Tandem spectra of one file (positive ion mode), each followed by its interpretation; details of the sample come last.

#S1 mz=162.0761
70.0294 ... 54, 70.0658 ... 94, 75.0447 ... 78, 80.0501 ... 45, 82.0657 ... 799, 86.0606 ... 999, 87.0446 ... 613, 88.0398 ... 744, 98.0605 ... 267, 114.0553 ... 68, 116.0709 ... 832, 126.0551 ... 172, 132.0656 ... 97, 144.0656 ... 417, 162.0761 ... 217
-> Fragments: 116.0709 C5H10NO2+, 86.0606 C4H8NO+, 82.0657 C5H8N+. Ion formula C6H12NO4+; adduct and structure open. Class: Carboxylic acids and derivatives. Confidence 1.00. RT 3.4 min.

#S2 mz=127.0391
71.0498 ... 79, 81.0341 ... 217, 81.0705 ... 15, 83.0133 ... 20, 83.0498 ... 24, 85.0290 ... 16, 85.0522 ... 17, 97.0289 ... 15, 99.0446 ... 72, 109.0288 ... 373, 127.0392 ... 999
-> Fragments: 109.0288 C6H5O2+, 81.0341 C5H5O+, 71.0498 C4H7O+. Ion formula C6H7O3+; adduct and structure open. Confidence 1.00. RT 3.4 min.

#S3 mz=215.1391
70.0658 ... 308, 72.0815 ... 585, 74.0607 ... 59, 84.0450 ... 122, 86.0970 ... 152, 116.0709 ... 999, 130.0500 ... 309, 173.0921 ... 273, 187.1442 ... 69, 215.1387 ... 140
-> Fragments: 116.0709 C5H10NO2+, 72.0815 C4H10N+. C10H19N2O3+; most likely C10H18N2O3 as [M+H]+. No structure assigned. Class: Carboxylic acids and derivatives. Confidence 0.96. RT 3.5 min.

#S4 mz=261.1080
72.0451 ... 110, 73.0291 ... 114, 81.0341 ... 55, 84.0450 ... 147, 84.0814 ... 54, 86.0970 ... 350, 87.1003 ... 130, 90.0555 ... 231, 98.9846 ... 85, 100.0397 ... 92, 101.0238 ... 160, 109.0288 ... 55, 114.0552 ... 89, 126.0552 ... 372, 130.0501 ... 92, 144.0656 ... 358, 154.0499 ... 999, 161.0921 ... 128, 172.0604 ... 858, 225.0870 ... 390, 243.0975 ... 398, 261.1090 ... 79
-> Peaks explained: 243.0975 C10H15N2O5+, 225.0870 C10H13N2O4+, 172.0604 C7H10NO4+, 154.0499 C7H8NO3+. C10H17N2O6+; most likely C10H16N2O6 as [M+H]+. No structure assigned. Confidence 0.99. RT 3.5 min.

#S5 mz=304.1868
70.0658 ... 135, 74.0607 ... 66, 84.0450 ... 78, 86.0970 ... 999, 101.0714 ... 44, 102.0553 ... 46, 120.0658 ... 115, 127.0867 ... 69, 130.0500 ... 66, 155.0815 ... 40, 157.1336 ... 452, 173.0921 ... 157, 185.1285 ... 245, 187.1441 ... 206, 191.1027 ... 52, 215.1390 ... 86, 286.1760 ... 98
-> Fragments: 187.1441 C9H19N2O2+, 185.1285 C9H17N2O2+, 157.1336 C8H17N2O+, 86.0970 C5H12N+. C13H26N3O5+; most likely C13H25N3O5 as [M+H]+. No structure assigned. Class: Polypeptides. Confidence 0.98. RT 3.5 min.
Chance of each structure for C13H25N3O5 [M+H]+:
Ile-Ala-Thr, CCC(C)C(N)C(=O)NC(C)C(=O)NC(C(=O)O)C(C)O 24%
Leu-Ala-Thr, CC(C)CC(N)C(=O)NC(C)C(=O)NC(C(=O)O)C(C)O 6%
something else 70%

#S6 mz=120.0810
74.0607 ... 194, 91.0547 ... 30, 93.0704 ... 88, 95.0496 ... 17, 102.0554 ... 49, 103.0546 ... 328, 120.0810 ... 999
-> Fragment formulas: 103.0546 C8H7+, 93.0704 C7H9+, 91.0547 C7H7+. Ion formula C8H10N+; adduct and structure open. Possibly formed in the source. Confidence 1.00. RT 3.5 min.

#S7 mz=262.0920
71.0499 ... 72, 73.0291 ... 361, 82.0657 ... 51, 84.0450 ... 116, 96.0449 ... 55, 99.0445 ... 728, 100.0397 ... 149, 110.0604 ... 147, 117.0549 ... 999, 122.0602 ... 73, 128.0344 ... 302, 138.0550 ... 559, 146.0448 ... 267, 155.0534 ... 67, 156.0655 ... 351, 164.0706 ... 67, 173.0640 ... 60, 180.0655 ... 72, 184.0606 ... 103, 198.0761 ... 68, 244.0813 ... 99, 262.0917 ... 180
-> Main product ions: 138.0550 C7H8NO2+, 117.0549 C5H9O3+, 99.0445 C5H7O2+. Ion formula C10H16NO7+; adduct and structure open. Confidence 1.00. RT 3.6 min.

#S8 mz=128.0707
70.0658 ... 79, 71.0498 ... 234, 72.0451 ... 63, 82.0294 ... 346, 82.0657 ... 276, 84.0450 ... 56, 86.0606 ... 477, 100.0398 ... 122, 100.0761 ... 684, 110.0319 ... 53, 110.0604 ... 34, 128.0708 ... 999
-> Assigned ions: 100.0761 C5H10NO+, 86.0606 C4H8NO+, 82.0294 C4H4NO+. Ion formula C6H10NO2+; adduct and structure open. Confidence 1.00. RT 3.6 min.

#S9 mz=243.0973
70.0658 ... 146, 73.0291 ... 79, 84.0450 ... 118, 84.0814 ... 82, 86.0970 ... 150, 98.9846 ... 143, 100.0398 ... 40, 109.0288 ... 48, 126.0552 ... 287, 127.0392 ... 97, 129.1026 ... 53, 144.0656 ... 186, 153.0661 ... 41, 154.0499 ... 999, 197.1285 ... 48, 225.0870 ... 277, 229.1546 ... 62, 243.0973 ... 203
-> Main product ions: 154.0499 C7H8NO3+, 126.0552 C6H8NO2+. Ion formula C10H15N2O5+; adduct and structure open. Confidence 0.91. RT 3.6 min.
Chance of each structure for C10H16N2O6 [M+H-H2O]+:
O=C(O)CCNC(=O)CCC(=O)NCCC(=O)O 21%
something else 79%

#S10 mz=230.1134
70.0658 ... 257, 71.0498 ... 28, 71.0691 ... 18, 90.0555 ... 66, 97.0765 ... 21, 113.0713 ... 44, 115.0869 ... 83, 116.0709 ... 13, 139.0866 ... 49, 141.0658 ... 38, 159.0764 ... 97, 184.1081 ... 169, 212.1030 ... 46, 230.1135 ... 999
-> Fragment formulas: 184.1081 C8H14N3O2+, 159.0764 C6H11N2O3+, 139.0866 C7H11N2O+, 115.0869 C5H11N2O+, 90.0555 C3H8NO2+, 70.0658 C4H8N+. Ion formula C9H16N3O4+; adduct and structure open. Class: Carboxylic acids and derivatives. Confidence 0.99. RT 3.7 min.

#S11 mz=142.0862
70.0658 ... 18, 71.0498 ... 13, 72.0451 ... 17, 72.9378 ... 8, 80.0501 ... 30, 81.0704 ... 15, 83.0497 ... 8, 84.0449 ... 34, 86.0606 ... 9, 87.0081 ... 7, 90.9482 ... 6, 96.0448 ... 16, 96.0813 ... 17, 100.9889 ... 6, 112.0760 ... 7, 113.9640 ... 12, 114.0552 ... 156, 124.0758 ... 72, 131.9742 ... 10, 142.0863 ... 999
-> Main product ions: 124.0758 C7H10NO+, 114.0552 C5H8NO2+, 96.0813 C6H10N+, 84.0449 C4H6NO+, 80.0501 C5H6N+, 70.0658 C4H8N+. Ion formula C7H12NO2+; adduct and structure open. Confidence 1.00. RT 3.7 min.

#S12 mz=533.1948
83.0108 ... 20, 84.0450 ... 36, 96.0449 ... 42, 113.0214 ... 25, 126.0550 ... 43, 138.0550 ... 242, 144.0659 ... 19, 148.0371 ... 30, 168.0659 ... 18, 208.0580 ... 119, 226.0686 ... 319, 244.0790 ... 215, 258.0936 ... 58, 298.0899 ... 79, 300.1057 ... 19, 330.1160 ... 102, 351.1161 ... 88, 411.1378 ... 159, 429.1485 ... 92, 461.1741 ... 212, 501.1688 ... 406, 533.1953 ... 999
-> Main product ions: 501.1688 C19H30N2NaO12+, 244.0790 C8H15NNaO6+, 226.0686 C8H13NNaO5+, 138.0550 C7H8NO2+. C20H34N2NaO13+; most likely C20H34N2O13 as [M+Na]+. No structure assigned. Class: Organooxygen compounds. Confidence 0.99. RT 3.7 min.
Chance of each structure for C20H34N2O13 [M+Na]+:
COC1OC(CO)C(OC2OC(CO)C(O)C(O)C2NC(C)=O)C(OC(C)C(=O)O)C1NC(C)=O (in silico) 18%
something else 82%

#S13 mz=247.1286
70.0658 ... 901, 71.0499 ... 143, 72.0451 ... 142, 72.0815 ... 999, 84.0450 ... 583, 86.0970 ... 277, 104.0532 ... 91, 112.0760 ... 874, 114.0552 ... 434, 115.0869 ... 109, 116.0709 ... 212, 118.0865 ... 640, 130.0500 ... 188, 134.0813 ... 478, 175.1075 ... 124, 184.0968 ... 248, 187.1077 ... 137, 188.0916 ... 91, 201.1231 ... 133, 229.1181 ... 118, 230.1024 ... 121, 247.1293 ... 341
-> Fragment formulas: 134.0813 C5H12NO3+, 118.0865 C5H12NO2+, 112.0760 C6H10NO+, 84.0450 C4H6NO+, 72.0815 C4H10N+, 70.0658 C4H8N+. C10H19N2O5+; most likely C10H18N2O5 as [M+H]+. No structure assigned. Class: Carboxylic acids and derivatives. Confidence 0.95. RT 3.7 min.
Chance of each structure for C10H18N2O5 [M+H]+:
gamma-glutamylvaline, CC(C)C(NC(=O)CCC(N)C(=O)O)C(=O)O 23%
2-amino-5-[[(1S)-1-carboxybutyl]amino]-5-oxopentanoic acid, CCCC(NC(=O)CCC(N)C(=O)O)C(=O)O 17%
something else 60%

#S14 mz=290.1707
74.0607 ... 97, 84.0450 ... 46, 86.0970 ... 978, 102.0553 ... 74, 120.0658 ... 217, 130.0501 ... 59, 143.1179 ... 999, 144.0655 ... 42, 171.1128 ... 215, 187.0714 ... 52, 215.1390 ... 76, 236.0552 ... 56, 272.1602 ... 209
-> C12H24N3O5+; most likely C12H23N3O5 as [M+H]+. No structure assigned. Class: Carboxylic acids and derivatives. Confidence 0.93. RT 3.7 min.
Chance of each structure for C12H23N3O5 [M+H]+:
Leu-Ser-Ala, CC(C)CC(N)C(=O)NC(CO)C(=O)NC(C)C(=O)O 8%
Ser-Leu-Ala, CC(C)CC(NC(=O)C(N)CO)C(=O)NC(C)C(=O)O 7%
Gly-Leu-Thr, CC(C)CC(NC(=O)CN)C(=O)NC(C(=O)O)C(C)O 6%
something else 79%

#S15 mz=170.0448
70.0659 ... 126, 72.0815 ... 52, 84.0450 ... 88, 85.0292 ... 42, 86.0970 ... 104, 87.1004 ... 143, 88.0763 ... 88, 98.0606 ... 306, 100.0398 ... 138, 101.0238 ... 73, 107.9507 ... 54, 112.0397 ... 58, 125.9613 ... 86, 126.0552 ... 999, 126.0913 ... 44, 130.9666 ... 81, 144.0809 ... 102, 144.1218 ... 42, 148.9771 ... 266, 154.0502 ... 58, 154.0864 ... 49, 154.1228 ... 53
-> Fragment formulas: 126.0552 C6H8NO2+, 101.0238 C4H5O3+, 100.0398 C4H6NO2+, 98.0606 C5H8NO+, 84.0450 C4H6NO+, 70.0659 C4H8N+. Ion formula C7H8NO4+; adduct and structure open. Confidence 0.99. RT 3.8 min.

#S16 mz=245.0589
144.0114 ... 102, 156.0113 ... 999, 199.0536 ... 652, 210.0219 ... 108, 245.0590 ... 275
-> Assigned ions: 210.0219 C9H8NO3S+, 199.0536 C8H11N2O2S+, 156.0113 C6H6NO2S+. C9H13N2O4S+; most likely C9H12N2O4S as [M+H]+. No structure assigned. Class: Carboxylic acids and derivatives. Confidence 0.97. RT 3.8 min.

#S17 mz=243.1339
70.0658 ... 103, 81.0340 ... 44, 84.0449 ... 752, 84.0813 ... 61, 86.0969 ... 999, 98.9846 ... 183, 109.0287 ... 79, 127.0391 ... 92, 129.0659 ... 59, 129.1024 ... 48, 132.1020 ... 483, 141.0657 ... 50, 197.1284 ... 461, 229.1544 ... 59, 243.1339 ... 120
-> Peaks explained: 86.0969 C5H12N+, 84.0449 C4H6NO+. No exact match. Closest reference: Pyroglutamylvaline, CC(C)C(NC(=O)C1CCC(=O)N1)C(=O)O ([M+H]+ 229.1183), shifted by +14.0157 (+CH2). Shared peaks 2, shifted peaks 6. So [M+H]+ of C11H18N2O4. Most simply one more CH2 (methylated form or homolog), position undetermined. Treat the relationship as a lead only. RT 3.8 min.

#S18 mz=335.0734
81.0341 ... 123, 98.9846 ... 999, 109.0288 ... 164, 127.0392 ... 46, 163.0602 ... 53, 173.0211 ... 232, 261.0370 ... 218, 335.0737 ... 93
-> Peaks explained: 261.0370 C6H14O9P+, 173.0211 C3H10O6P+, 98.9846 H4O4P+. C9H20O11P+; most likely C9H19O11P as [M+H]+. No structure assigned. Class: Glycerophospholipids. Confidence 1.00. RT 3.8 min.
Chance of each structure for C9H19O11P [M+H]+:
Glycerylphosphoinositol, O=P(O)(OCC(O)CO)OC1C(O)C(O)C(O)C(O)C1O 39%
O=P(O)(OCC(O)CO)OC1OC(CO)C(O)C(O)C1O 4%
O=P(O)(OC(CO)CO)OC1C(O)C(O)C(O)C(O)C1O (in silico) 3%
something else 54%

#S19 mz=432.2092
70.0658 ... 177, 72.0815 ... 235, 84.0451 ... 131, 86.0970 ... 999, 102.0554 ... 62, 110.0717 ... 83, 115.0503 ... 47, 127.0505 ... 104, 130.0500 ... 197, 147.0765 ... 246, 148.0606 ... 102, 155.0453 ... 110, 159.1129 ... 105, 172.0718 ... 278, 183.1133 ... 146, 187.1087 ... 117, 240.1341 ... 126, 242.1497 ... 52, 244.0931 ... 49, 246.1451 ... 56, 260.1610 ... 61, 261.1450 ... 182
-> Main product ions: 261.1450 C11H21N2O5+, 172.0718 C6H10N3O3+, 147.0765 C5H11N2O3+, 130.0500 C5H8NO3+, 86.0970 C5H12N+, 72.0815 C4H10N+. C17H30N5O8+; most likely C17H29N5O8 as [M+H]+. No structure assigned. Confidence 0.97. RT 3.8 min.

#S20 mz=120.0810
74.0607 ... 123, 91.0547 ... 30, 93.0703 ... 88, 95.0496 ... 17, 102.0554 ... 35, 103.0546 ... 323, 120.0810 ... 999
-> Fragments: 103.0546 C8H7+, 93.0703 C7H9+, 91.0547 C7H7+. Ion formula C8H10N+; adduct and structure open. Confidence 1.00. RT 3.9 min.

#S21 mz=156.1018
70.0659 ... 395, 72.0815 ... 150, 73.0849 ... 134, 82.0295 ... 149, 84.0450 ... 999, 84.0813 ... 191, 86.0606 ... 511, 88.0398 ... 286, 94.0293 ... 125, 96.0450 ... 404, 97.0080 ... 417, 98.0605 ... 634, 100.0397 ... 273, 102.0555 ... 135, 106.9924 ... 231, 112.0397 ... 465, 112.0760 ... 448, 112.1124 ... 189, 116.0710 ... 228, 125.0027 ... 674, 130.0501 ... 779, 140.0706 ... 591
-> Main product ions: 140.0706 C7H10NO2+, 98.0605 C5H8NO+, 86.0606 C4H8NO+, 84.0450 C4H6NO+. Ion formula C8H14NO2+; adduct and structure open. Confidence 1.00. RT 4.0 min.

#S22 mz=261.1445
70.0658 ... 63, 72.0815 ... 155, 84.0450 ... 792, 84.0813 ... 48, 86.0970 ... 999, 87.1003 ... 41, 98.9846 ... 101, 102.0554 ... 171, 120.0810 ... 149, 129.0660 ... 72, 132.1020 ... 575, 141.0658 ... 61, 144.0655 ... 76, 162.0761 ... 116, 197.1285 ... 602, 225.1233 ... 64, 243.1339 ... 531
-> Fragment formulas: 86.0970 C5H12N+, 84.0450 C4H6NO+. C11H21N2O5+; most likely C11H20N2O5 as [M+H]+. No structure assigned. Class: Carboxylic acids and derivatives. Confidence 0.98. RT 4.0 min.
Chance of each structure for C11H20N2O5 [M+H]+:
Glu-Leu, CC(C)CC(NC(=O)C(N)CCC(=O)O)C(=O)O 19%
glutamylisoleucine, CCC(C)C(NC(=O)C(N)CCC(=O)O)C(=O)O 10%
something else 71%

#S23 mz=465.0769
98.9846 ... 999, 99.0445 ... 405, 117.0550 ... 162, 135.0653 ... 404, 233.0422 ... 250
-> Peaks explained: 135.0653 C5H11O4+, 99.0445 C5H7O2+, 98.9846 H4O4P+. Ion formula C10H27O16P2+; adduct and structure open. Class: Organic phosphoric acids and derivatives. Confidence 0.99. RT 4.0 min.
Chance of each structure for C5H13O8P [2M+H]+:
Xylitol 5-phosphate, O=P(O)(O)OCC(O)C(O)C(O)CO 30%
something else 70%

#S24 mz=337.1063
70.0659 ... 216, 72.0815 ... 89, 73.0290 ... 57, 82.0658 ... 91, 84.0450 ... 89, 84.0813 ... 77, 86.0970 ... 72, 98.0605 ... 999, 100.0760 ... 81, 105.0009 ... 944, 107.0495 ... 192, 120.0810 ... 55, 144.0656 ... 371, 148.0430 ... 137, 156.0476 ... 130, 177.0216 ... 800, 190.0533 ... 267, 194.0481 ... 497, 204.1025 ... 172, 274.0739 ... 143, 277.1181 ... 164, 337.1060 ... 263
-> Main product ions: 194.0481 C6H12NO4S+, 177.0216 C6H9O4S+, 105.0009 C3H5O2S+, 98.0605 C5H8NO+. C12H21N2O7S+; most likely C12H20N2O7S as [M+H]+. No structure assigned. Class: Carboxylic acids and derivatives. Confidence 0.97. RT 4.1 min.
Chance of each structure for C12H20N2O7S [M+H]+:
NC(CCCC(=O)NC(CSCCC(=O)O)C(=O)O)C(=O)O (in silico) 19%
something else 81%

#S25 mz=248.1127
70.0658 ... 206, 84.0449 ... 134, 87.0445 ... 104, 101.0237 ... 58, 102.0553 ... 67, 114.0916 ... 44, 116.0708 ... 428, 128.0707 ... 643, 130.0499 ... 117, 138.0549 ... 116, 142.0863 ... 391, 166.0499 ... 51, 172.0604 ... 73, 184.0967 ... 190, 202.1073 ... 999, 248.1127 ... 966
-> Main product ions: 202.1073 C9H16NO4+, 184.0967 C9H14NO3+, 142.0863 C7H12NO2+, 128.0707 C6H10NO2+, 116.0708 C5H10NO2+, 70.0658 C4H8N+. C10H18NO6+; most likely C10H17NO6 as [M+H]+. No structure assigned. Class: Carboxylic acids and derivatives. Confidence 0.99. RT 4.2 min.

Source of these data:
Organism or sample type: Streptomyces clavuligerus
Study design: Streptomyces clavuligerus wild type and strains overexpressing frr, rpsL or rpsL variants (K88E, L90K, R94G) were grown on solid media and extracted with methanol or ethyl acetate. Untargeted LC-MS/MS and molecular networking were used to find specialized metabolites, including ones from silent gene clusters.
Strain: ATCC 27064
Dataset: Streptomyces clavuligerus Lab
